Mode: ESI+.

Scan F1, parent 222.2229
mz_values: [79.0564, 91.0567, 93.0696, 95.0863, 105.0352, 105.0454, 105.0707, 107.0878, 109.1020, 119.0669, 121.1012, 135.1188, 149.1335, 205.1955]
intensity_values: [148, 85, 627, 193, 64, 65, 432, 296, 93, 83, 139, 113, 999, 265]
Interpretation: The ion is C15H28N+. Eluted at 4.0 min.
Peak assignments: 205.1955: C15H25+ (loss of NH3); 149.1335: C11H17+ (loss of C4H11N); 135.1188: C10H15+ (loss of C5H13N); 121.1012: C9H13+ (loss of C6H15N); 109.1020: C8H13+ (loss of C7H15N); 107.0878: C8H11+ (loss of C7H17N); 105.0707: C8H9+ (loss of C7H19N); 95.0863: C7H11+ (loss of C8H17N); 93.0696: C7H9+ (loss of C8H19N)

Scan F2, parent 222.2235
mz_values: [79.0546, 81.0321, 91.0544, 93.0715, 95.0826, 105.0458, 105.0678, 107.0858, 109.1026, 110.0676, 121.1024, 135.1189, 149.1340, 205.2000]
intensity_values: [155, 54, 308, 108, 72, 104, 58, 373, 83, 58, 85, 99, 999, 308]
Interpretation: The ion is C15H28N+. Eluted at 4.0 min.
Peak assignments: 149.1340: C11H17+ (loss of C4H11N); 135.1189: C10H15+ (loss of C5H13N); 121.1024: C9H13+ (loss of C6H15N); 109.1026: C8H13+ (loss of C7H15N); 107.0858: C8H11+ (loss of C7H17N); 93.0715: C7H9+ (loss of C8H19N); 91.0544: C7H7+ (loss of C8H21N); 79.0546: C6H7+ (loss of C9H21N)

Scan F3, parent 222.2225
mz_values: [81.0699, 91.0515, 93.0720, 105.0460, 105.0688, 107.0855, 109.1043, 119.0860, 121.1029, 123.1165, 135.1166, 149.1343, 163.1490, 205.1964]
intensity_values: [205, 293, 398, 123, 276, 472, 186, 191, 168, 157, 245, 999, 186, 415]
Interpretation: The ion is C15H28N+. Eluted at 4.0 min.
Peak assignments: 205.1964: C15H25+ (loss of NH3); 163.1490: C12H19+ (loss of C3H9N); 149.1343: C11H17+ (loss of C4H11N); 135.1166: C10H15+ (loss of C5H13N); 123.1165: C9H15+ (loss of C6H13N); 121.1029: C9H13+ (loss of C6H15N); 119.0860: C9H11+ (loss of C6H17N); 107.0855: C8H11+ (loss of C7H17N); 93.0720: C7H9+ (loss of C8H19N); 81.0699: C6H9+ (loss of C9H19N)

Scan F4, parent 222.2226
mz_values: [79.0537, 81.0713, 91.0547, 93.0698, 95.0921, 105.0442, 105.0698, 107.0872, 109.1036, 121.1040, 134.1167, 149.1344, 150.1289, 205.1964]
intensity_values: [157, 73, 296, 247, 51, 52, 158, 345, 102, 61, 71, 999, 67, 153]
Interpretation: The ion is C15H28N+. Eluted at 4.0 min.
Peak assignments: 205.1964: C15H25+ (loss of NH3); 150.1289: C10H16N+ (loss of C5H12); 149.1344: C11H17+ (loss of C4H11N); 107.0872: C8H11+ (loss of C7H17N); 105.0698: C8H9+ (loss of C7H19N); 93.0698: C7H9+ (loss of C8H19N); 91.0547: C7H7+ (loss of C8H21N); 81.0713: C6H9+ (loss of C9H19N); 79.0537: C6H7+ (loss of C9H21N)

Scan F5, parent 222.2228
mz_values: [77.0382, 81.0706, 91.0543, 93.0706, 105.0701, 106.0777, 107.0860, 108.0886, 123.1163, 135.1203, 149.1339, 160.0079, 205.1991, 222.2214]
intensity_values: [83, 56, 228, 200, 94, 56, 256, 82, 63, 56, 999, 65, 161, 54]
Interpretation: The ion is C15H28N+. Eluted at 4.1 min.
Peak assignments: 222.2214: precursor; 149.1339: C11H17+ (loss of C4H11N); 123.1163: C9H15+ (loss of C6H13N); 107.0860: C8H11+ (loss of C7H17N); 105.0701: C8H9+ (loss of C7H19N); 93.0706: C7H9+ (loss of C8H19N); 91.0543: C7H7+ (loss of C8H21N); 81.0706: C6H9+ (loss of C9H19N); 77.0382: C6H5+ (loss of C9H23N)

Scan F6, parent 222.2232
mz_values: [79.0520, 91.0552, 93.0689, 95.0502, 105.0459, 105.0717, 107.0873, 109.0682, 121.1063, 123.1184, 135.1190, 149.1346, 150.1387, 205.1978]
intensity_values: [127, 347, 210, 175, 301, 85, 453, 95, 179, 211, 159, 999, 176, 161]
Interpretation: The ion is C15H28N+. Eluted at 4.1 min.
Peak assignments: 205.1978: C15H25+ (loss of NH3); 149.1346: C11H17+ (loss of C4H11N); 135.1190: C10H15+ (loss of C5H13N); 123.1184: C9H15+ (loss of C6H13N); 107.0873: C8H11+ (loss of C7H17N); 105.0717: C8H9+ (loss of C7H19N); 93.0689: C7H9+ (loss of C8H19N); 91.0552: C7H7+ (loss of C8H21N)

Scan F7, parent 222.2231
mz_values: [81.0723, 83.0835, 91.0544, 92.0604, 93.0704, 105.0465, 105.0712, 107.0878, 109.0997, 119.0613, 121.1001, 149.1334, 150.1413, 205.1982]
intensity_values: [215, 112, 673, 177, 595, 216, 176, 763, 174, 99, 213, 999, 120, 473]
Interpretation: The ion is C15H28N+. Eluted at 4.1 min.
Peak assignments: 205.1982: C15H25+ (loss of NH3); 149.1334: C11H17+ (loss of C4H11N); 107.0878: C8H11+ (loss of C7H17N); 105.0712: C8H9+ (loss of C7H19N); 93.0704: C7H9+ (loss of C8H19N); 91.0544: C7H7+ (loss of C8H21N)

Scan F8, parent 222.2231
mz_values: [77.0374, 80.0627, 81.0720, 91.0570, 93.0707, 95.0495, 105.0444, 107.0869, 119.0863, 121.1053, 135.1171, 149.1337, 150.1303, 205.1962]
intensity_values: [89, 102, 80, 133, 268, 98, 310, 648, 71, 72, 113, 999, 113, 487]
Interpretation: The ion is C15H28N+. Eluted at 4.1 min.
Ranked candidates for C15H27N [M+H]+: CC1CCC(C(C)C)C2CC(C)(N)CC=C12 (0.06); CC1=CC2C(C(C)C)CCC(C)C2(N)CC1 (0.04); CC(=CC=CC(C)C)C1CCC(C)(N)CC1 (0.04); 4,4,8-trimethyltricyclo[6.3.1.02,5]dodecan-1-amine, CC12CCCC(N)(C1)C1CC(C)(C)C1CC2 (0.03); halichonadin F, CC1CCC2C1C1C(CCC2(C)N)C1(C)C (0.03); not listed (0.80)
Peak assignments: 205.1962: C15H25+ (loss of NH3); 150.1303: C10H16N+ (loss of C5H12); 149.1337: C11H17+ (loss of C4H11N); 135.1171: C10H15+ (loss of C5H13N); 119.0863: C9H11+ (loss of C6H17N); 107.0869: C8H11+ (loss of C7H17N); 93.0707: C7H9+ (loss of C8H19N); 81.0720: C6H9+ (loss of C9H19N); 77.0374: C6H5+ (loss of C9H23N)

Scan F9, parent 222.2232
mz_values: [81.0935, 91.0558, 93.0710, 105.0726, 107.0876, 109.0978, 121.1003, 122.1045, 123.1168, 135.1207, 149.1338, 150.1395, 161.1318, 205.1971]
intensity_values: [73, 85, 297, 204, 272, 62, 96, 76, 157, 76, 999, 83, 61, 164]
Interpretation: The ion is C15H28N+. Eluted at 4.1 min.
Peak assignments: 205.1971: C15H25+ (loss of NH3); 149.1338: C11H17+ (loss of C4H11N); 123.1168: C9H15+ (loss of C6H13N); 121.1003: C9H13+ (loss of C6H15N); 107.0876: C8H11+ (loss of C7H17N); 93.0710: C7H9+ (loss of C8H19N); 91.0558: C7H7+ (loss of C8H21N)

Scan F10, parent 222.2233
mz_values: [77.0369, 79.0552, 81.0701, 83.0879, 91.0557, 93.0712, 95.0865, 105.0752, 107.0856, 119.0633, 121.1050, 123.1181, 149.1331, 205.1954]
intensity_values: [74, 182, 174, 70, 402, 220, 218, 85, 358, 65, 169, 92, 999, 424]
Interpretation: The ion is C15H28N+. Eluted at 4.1 min.
Peak assignments: 205.1954: C15H25+ (loss of NH3); 149.1331: C11H17+ (loss of C4H11N); 123.1181: C9H15+ (loss of C6H13N); 107.0856: C8H11+ (loss of C7H17N); 95.0865: C7H11+ (loss of C8H17N); 93.0712: C7H9+ (loss of C8H19N); 91.0557: C7H7+ (loss of C8H21N); 81.0701: C6H9+ (loss of C9H19N); 79.0552: C6H7+ (loss of C9H21N)

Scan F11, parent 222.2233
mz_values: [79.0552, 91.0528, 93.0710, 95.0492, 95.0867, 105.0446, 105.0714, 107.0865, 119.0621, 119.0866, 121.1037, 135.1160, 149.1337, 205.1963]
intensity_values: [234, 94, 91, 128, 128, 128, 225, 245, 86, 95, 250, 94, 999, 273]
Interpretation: The ion is C15H28N+. Eluted at 4.1 min.
Peak assignments: 205.1963: C15H25+ (loss of NH3); 149.1337: C11H17+ (loss of C4H11N); 119.0866: C9H11+ (loss of C6H17N); 107.0865: C8H11+ (loss of C7H17N); 105.0714: C8H9+ (loss of C7H19N); 95.0867: C7H11+ (loss of C8H17N); 93.0710: C7H9+ (loss of C8H19N); 79.0552: C6H7+ (loss of C9H21N)

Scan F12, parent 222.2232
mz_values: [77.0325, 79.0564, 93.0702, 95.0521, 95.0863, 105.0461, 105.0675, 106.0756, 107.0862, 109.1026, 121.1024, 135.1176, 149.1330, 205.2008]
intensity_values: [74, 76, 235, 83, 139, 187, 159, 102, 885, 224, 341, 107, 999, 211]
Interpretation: The ion is C15H28N+. Eluted at 4.1 min.
Peak assignments: 149.1330: C11H17+ (loss of C4H11N); 135.1176: C10H15+ (loss of C5H13N); 121.1024: C9H13+ (loss of C6H15N); 109.1026: C8H13+ (loss of C7H15N); 107.0862: C8H11+ (loss of C7H17N); 95.0863: C7H11+ (loss of C8H17N); 93.0702: C7H9+ (loss of C8H19N); 79.0564: C6H7+ (loss of C9H21N)

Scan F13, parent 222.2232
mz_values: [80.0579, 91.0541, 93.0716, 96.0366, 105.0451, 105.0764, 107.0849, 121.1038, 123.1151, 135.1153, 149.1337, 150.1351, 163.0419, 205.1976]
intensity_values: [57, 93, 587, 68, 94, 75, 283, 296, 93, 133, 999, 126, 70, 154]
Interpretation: The ion is C15H28N+. Eluted at 4.1 min.
Peak assignments: 205.1976: C15H25+ (loss of NH3); 149.1337: C11H17+ (loss of C4H11N); 107.0849: C8H11+ (loss of C7H17N); 93.0716: C7H9+ (loss of C8H19N); 91.0541: C7H7+ (loss of C8H21N)

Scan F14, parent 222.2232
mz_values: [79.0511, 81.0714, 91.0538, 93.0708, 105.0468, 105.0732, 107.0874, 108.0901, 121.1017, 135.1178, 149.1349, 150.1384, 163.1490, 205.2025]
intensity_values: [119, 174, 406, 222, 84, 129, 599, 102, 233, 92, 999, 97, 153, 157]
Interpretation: The ion is C15H28N+. Eluted at 4.1 min.
Peak assignments: 163.1490: C12H19+ (loss of C3H9N); 149.1349: C11H17+ (loss of C4H11N); 135.1178: C10H15+ (loss of C5H13N); 121.1017: C9H13+ (loss of C6H15N); 107.0874: C8H11+ (loss of C7H17N); 93.0708: C7H9+ (loss of C8H19N); 91.0538: C7H7+ (loss of C8H21N); 81.0714: C6H9+ (loss of C9H19N)

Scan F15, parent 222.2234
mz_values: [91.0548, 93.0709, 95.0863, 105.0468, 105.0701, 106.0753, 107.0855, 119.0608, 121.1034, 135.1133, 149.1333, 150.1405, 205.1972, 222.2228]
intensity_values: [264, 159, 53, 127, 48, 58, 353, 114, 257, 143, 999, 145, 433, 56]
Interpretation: The ion is C15H28N+. Eluted at 4.2 min.
Peak assignments: 222.2228: precursor; 205.1972: C15H25+ (loss of NH3); 149.1333: C11H17+ (loss of C4H11N); 121.1034: C9H13+ (loss of C6H15N); 107.0855: C8H11+ (loss of C7H17N); 105.0701: C8H9+ (loss of C7H19N); 95.0863: C7H11+ (loss of C8H17N); 93.0709: C7H9+ (loss of C8H19N); 91.0548: C7H7+ (loss of C8H21N)

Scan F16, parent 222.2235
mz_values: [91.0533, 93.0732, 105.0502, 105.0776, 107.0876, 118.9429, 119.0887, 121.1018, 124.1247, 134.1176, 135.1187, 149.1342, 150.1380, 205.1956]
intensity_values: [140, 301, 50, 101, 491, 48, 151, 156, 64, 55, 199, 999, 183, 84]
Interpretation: The ion is C15H28N+. Eluted at 4.2 min.
Peak assignments: 205.1956: C15H25+ (loss of NH3); 149.1342: C11H17+ (loss of C4H11N); 135.1187: C10H15+ (loss of C5H13N); 121.1018: C9H13+ (loss of C6H15N); 107.0876: C8H11+ (loss of C7H17N); 91.0533: C7H7+ (loss of C8H21N)

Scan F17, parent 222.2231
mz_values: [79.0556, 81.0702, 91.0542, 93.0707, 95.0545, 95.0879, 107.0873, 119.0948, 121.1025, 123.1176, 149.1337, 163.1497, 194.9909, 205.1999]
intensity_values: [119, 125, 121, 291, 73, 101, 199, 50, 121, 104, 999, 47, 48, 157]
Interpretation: The ion is C15H28N+. Eluted at 4.2 min.
Peak assignments: 163.1497: C12H19+ (loss of C3H9N); 149.1337: C11H17+ (loss of C4H11N); 123.1176: C9H15+ (loss of C6H13N); 121.1025: C9H13+ (loss of C6H15N); 107.0873: C8H11+ (loss of C7H17N); 93.0707: C7H9+ (loss of C8H19N); 91.0542: C7H7+ (loss of C8H21N); 81.0702: C6H9+ (loss of C9H19N); 79.0556: C6H7+ (loss of C9H21N)

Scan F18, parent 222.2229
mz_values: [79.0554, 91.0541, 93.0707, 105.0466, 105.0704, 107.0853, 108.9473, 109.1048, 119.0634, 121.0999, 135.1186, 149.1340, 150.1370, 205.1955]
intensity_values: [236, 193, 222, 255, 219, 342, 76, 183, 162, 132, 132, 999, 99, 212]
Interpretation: The ion is C15H28N+. Eluted at 4.2 min.
Peak assignments: 205.1955: C15H25+ (loss of NH3); 149.1340: C11H17+ (loss of C4H11N); 135.1186: C10H15+ (loss of C5H13N); 107.0853: C8H11+ (loss of C7H17N); 105.0704: C8H9+ (loss of C7H19N); 93.0707: C7H9+ (loss of C8H19N); 91.0541: C7H7+ (loss of C8H21N); 79.0554: C6H7+ (loss of C9H21N)

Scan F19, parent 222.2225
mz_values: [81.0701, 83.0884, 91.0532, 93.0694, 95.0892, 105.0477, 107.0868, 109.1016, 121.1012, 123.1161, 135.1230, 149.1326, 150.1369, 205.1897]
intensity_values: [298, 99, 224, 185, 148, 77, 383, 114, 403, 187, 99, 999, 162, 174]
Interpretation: The ion is C15H28N+. Eluted at 4.2 min.
Peak assignments: 149.1326: C11H17+ (loss of C4H11N); 123.1161: C9H15+ (loss of C6H13N); 121.1012: C9H13+ (loss of C6H15N); 109.1016: C8H13+ (loss of C7H15N); 107.0868: C8H11+ (loss of C7H17N); 93.0694: C7H9+ (loss of C8H19N); 91.0532: C7H7+ (loss of C8H21N); 81.0701: C6H9+ (loss of C9H19N)

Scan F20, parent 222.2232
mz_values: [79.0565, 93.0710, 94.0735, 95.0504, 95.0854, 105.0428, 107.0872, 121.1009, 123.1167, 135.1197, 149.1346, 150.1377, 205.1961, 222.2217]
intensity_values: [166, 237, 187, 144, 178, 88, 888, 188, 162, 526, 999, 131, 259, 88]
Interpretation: The ion is C15H28N+. Eluted at 4.2 min.
Peak assignments: 222.2217: precursor; 205.1961: C15H25+ (loss of NH3); 149.1346: C11H17+ (loss of C4H11N); 123.1167: C9H15+ (loss of C6H13N); 121.1009: C9H13+ (loss of C6H15N); 107.0872: C8H11+ (loss of C7H17N); 95.0854: C7H11+ (loss of C8H17N); 93.0710: C7H9+ (loss of C8H19N)

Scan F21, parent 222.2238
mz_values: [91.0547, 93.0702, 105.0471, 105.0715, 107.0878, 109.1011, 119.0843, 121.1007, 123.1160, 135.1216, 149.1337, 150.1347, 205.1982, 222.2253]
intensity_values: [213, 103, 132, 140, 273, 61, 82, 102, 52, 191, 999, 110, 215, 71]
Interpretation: The ion is C15H28N+. Eluted at 4.2 min.
Peak assignments: 222.2253: precursor; 205.1982: C15H25+ (loss of NH3); 149.1337: C11H17+ (loss of C4H11N); 123.1160: C9H15+ (loss of C6H13N); 121.1007: C9H13+ (loss of C6H15N); 109.1011: C8H13+ (loss of C7H15N); 107.0878: C8H11+ (loss of C7H17N); 105.0715: C8H9+ (loss of C7H19N); 93.0702: C7H9+ (loss of C8H19N); 91.0547: C7H7+ (loss of C8H21N)

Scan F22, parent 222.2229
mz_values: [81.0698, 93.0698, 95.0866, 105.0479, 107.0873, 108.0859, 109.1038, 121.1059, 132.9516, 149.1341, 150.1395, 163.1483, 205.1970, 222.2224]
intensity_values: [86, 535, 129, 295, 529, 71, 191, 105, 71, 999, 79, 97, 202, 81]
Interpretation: The ion is C15H28N+. Eluted at 4.2 min.
Peak assignments: 222.2224: precursor; 205.1970: C15H25+ (loss of NH3); 163.1483: C12H19+ (loss of C3H9N); 149.1341: C11H17+ (loss of C4H11N); 107.0873: C8H11+ (loss of C7H17N); 95.0866: C7H11+ (loss of C8H17N); 93.0698: C7H9+ (loss of C8H19N); 81.0698: C6H9+ (loss of C9H19N)

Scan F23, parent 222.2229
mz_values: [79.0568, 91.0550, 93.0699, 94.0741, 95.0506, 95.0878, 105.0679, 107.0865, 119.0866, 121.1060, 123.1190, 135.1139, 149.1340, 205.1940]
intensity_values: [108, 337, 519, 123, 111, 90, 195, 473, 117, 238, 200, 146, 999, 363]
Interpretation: The ion is C15H28N+. Eluted at 4.2 min.
Peak assignments: 149.1340: C11H17+ (loss of C4H11N); 123.1190: C9H15+ (loss of C6H13N); 119.0866: C9H11+ (loss of C6H17N); 107.0865: C8H11+ (loss of C7H17N); 95.0878: C7H11+ (loss of C8H17N); 93.0699: C7H9+ (loss of C8H19N); 91.0550: C7H7+ (loss of C8H21N)

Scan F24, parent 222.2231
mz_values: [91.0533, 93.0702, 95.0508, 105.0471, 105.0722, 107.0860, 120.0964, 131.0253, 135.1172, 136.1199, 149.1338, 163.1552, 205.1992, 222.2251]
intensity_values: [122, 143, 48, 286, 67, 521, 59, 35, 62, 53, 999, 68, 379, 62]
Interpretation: The ion is C15H28N+. Eluted at 4.3 min.
Peak assignments: 222.2251: precursor; 149.1338: C11H17+ (loss of C4H11N); 135.1172: C10H15+ (loss of C5H13N); 107.0860: C8H11+ (loss of C7H17N); 105.0722: C8H9+ (loss of C7H19N); 93.0702: C7H9+ (loss of C8H19N); 91.0533: C7H7+ (loss of C8H21N)

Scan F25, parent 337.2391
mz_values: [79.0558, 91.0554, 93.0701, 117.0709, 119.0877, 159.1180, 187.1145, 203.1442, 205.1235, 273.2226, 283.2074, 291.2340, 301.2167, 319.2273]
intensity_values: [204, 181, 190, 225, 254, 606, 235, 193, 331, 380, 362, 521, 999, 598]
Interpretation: Ion C20H33O4+, likely [M+H]+ of C20H32O4; structure open. Eluted at 4.3 min.
Ranked candidates for C20H32O4 [M+H]+: PGB1, CCCCCC(O)C=CC1=C(CCCCCCC(=O)O)C(=O)CC1 (0.49); not listed (0.51)
Peak assignments: 319.2273: C20H31O3+ (loss of H2O); 301.2167: C20H29O2+ (loss of 2 H2O); 291.2340: C19H31O2+ (loss of CH2O2); 283.2074: C20H27O+ (loss of 3 H2O); 273.2226: C19H29O+ (loss of CH2O2 + H2O); 205.1235: C13H17O2+ (loss of C7H16O2); 203.1442: C14H19O+ (loss of C6H14O3); 159.1180: C12H15+ (loss of C8H18O4); 119.0877: C9H11+; 117.0709: C9H9+; 93.0701: C7H9+; 91.0554: C7H7+; 79.0558: C6H7+

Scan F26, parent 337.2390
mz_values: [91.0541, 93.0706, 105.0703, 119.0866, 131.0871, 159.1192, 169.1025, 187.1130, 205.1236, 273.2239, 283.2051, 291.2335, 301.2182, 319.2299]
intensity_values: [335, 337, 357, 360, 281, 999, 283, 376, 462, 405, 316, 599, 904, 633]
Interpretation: Ion C20H33O4+, likely [M+H]+ of C20H32O4; structure open. Eluted at 4.3 min.
Ranked candidates for C20H32O4 [M+H]+: PGB1, CCCCCC(O)C=CC1=C(CCCCCCC(=O)O)C(=O)CC1 (0.49); not listed (0.51)
Peak assignments: 319.2299: C20H31O3+ (loss of H2O); 301.2182: C20H29O2+ (loss of 2 H2O); 291.2335: C19H31O2+ (loss of CH2O2); 283.2051: C20H27O+ (loss of 3 H2O); 273.2239: C19H29O+ (loss of CH2O2 + H2O); 205.1236: C13H17O2+ (loss of C7H16O2); 169.1025: C13H13+ (loss of C7H20O4); 159.1192: C12H15+ (loss of C8H18O4); 131.0871: C10H11+; 119.0866: C9H11+; 105.0703: C8H9+; 93.0706: C7H9+; 91.0541: C7H7+

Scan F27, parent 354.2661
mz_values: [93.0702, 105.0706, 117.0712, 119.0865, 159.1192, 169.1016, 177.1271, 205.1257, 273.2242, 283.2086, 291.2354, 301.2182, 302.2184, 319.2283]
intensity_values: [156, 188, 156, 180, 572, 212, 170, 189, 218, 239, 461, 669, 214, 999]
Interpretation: C20H32O4, [M+NH4]+, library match (level 2). SMILES CCCCC1C(=O)CCC2C(CCCCCCC(=O)O)C(=O)CC12. Eluted at 4.4 min.
Peak assignments: 319.2283: C20H31O3+ (loss of H2O + NH3); 301.2182: C20H29O2+ (loss of 2 H2O + NH3); 291.2354: C19H31O2+ (piece *CCCCCCC1C(=O)CC2C(CCCC)C(=O)CCC12); 283.2086: C20H27O+ (loss of H9NO3); 273.2242: C19H29O+ (loss of CH7NO3); 177.1271: C12H17O+ (loss of C8H19NO3); 169.1016: C13H13+ (loss of C7H23NO4); 159.1192: C12H15+ (loss of C8H21NO4); 119.0865: C9H11+; 117.0712: C9H9+; 105.0706: C8H9+; 93.0702: C7H9+

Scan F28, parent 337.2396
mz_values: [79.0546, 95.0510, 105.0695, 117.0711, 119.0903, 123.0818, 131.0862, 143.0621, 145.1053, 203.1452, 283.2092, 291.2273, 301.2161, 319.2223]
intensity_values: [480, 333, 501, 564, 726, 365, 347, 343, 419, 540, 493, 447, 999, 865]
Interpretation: The ion is C20H33O4+. Eluted at 4.4 min.
Peak assignments: 301.2161: C20H29O2+ (loss of 2 H2O); 283.2092: C20H27O+ (loss of 3 H2O); 203.1452: C14H19O+ (loss of C6H14O3); 131.0862: C10H11+; 123.0818: C8H11O+; 117.0711: C9H9+; 105.0695: C8H9+; 95.0510: C6H7O+; 79.0546: C6H7+

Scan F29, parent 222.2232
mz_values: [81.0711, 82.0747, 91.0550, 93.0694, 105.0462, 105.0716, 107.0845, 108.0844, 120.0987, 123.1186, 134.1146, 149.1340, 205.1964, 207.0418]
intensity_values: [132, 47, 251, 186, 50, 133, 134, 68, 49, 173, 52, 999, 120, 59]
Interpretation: The ion is C15H28N+. Eluted at 4.4 min.
Peak assignments: 205.1964: C15H25+ (loss of NH3); 149.1340: C11H17+ (loss of C4H11N); 123.1186: C9H15+ (loss of C6H13N); 107.0845: C8H11+ (loss of C7H17N); 105.0716: C8H9+ (loss of C7H19N); 93.0694: C7H9+ (loss of C8H19N); 91.0550: C7H7+ (loss of C8H21N); 81.0711: C6H9+ (loss of C9H19N)

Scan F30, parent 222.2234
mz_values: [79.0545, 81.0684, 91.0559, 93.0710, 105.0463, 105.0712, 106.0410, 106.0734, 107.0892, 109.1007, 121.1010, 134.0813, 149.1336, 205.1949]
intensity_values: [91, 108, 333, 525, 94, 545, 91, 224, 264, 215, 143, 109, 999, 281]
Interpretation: The ion is C15H28N+. Eluted at 4.4 min.
Peak assignments: 205.1949: C15H25+ (loss of NH3); 149.1336: C11H17+ (loss of C4H11N); 121.1010: C9H13+ (loss of C6H15N); 109.1007: C8H13+ (loss of C7H15N); 105.0712: C8H9+ (loss of C7H19N); 93.0710: C7H9+ (loss of C8H19N); 91.0559: C7H7+ (loss of C8H21N); 79.0545: C6H7+ (loss of C9H21N)

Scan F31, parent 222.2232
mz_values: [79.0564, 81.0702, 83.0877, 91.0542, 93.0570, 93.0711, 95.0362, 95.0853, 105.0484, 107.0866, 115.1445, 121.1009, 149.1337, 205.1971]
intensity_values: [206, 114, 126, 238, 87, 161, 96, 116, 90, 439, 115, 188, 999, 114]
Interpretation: The ion is C15H28N+. Eluted at 4.4 min.
Peak assignments: 205.1971: C15H25+ (loss of NH3); 149.1337: C11H17+ (loss of C4H11N); 121.1009: C9H13+ (loss of C6H15N); 107.0866: C8H11+ (loss of C7H17N); 95.0853: C7H11+ (loss of C8H17N); 93.0711: C7H9+ (loss of C8H19N); 91.0542: C7H7+ (loss of C8H21N); 83.0877: C6H11+ (loss of C9H17N); 81.0702: C6H9+ (loss of C9H19N)

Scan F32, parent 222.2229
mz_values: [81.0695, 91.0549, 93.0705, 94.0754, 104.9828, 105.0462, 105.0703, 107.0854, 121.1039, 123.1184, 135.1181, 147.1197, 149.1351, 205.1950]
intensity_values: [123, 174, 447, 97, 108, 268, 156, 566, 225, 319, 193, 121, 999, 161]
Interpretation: The ion is C15H28N+. Eluted at 4.4 min.
Peak assignments: 205.1950: C15H25+ (loss of NH3); 149.1351: C11H17+ (loss of C4H11N); 135.1181: C10H15+ (loss of C5H13N); 123.1184: C9H15+ (loss of C6H13N); 107.0854: C8H11+ (loss of C7H17N); 105.0703: C8H9+ (loss of C7H19N); 93.0705: C7H9+ (loss of C8H19N); 91.0549: C7H7+ (loss of C8H21N); 81.0695: C6H9+ (loss of C9H19N)

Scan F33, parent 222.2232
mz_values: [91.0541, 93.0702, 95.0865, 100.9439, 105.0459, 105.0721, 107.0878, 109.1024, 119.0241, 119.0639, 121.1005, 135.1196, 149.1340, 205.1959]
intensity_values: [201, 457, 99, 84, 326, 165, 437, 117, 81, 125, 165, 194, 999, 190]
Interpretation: The ion is C15H28N+. Eluted at 4.5 min.
Peak assignments: 205.1959: C15H25+ (loss of NH3); 149.1340: C11H17+ (loss of C4H11N); 121.1005: C9H13+ (loss of C6H15N); 109.1024: C8H13+ (loss of C7H15N); 107.0878: C8H11+ (loss of C7H17N); 105.0721: C8H9+ (loss of C7H19N); 95.0865: C7H11+ (loss of C8H17N); 93.0702: C7H9+ (loss of C8H19N); 91.0541: C7H7+ (loss of C8H21N)

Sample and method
Mass spectrometer: Maxis II HD
Run details: run type: standard; material: eicosanoid lipid standards
Study: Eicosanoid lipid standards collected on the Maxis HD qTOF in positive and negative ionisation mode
Keywords: Eicosanoids, Lipids
MassIVE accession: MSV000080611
